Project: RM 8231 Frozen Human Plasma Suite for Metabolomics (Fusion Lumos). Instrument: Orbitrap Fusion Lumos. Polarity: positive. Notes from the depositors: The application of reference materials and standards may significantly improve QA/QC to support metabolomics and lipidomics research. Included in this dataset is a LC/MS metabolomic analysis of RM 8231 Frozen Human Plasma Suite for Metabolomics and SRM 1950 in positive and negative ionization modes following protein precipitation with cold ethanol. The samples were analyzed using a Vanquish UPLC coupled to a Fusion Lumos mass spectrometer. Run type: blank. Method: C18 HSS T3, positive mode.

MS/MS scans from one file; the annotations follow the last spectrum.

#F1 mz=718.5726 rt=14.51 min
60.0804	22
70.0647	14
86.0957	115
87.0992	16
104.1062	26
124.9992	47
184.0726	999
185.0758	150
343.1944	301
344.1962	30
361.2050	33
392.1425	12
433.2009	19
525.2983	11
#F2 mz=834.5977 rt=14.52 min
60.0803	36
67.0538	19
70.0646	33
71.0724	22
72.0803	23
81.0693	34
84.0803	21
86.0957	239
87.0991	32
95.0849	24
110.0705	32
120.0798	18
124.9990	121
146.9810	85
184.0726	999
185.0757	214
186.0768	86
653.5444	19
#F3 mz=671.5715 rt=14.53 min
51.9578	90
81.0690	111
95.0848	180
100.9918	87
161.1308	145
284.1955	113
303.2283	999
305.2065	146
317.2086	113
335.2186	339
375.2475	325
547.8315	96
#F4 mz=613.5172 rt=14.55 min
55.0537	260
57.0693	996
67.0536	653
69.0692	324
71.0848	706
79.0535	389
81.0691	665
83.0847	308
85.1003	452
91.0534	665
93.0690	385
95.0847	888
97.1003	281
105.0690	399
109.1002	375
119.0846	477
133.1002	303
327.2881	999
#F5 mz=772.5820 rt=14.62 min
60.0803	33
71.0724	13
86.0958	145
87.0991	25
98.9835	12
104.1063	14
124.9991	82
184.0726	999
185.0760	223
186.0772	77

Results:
F1 (718.5726): Level 3: PC O-32:1 | C40H80NO7P | [M+H]+.
Peak formulas, by exact mass: 184.0726 C5H15NO4P+; 124.9992 C2H6O4P+; 86.0957 C5H12N+
F2 (834.5977): [M+H]+ of PC 40:6, C48H84NO8P.
Peak formulas, by exact mass: 184.0726 C5H15NO4P+; 124.9990 C2H6O4P+; 86.0957 C5H12N+
F3 (671.5715): [M+Na]+ of CE 18:2, C45H76O2.
Peak formulas, by exact mass: 303.2283 C18H32NaO2+; 161.1308 C12H17+; 95.0848 C7H11+; 81.0690 C6H9+
F4 (613.5172): The ion is C40H69O4+.
Peak formulas, by exact mass: 327.2881 C20H39O3+; 133.1002 C10H13+; 119.0846 C9H11+; 109.1002 C8H13+; 105.0690 C8H9+; 97.1003 C7H13+; 95.0847 C7H11+; 93.0690 C7H9+; 91.0534 C7H7+; 85.1003 C6H13+; 83.0847 C6H11+; 81.0691 C6H9+; 79.0535 C6H7+; 71.0848 C5H11+; 69.0692 C5H9+; 67.0536 C5H7+; 57.0693 C4H9+; 55.0537 C4H7+
F5 (772.5820): The ion is C43H83NO8P+.
Peak formulas, by exact mass: 184.0726 C5H15NO4P+; 124.9991 C2H6O4P+; 86.0958 C5H12N+
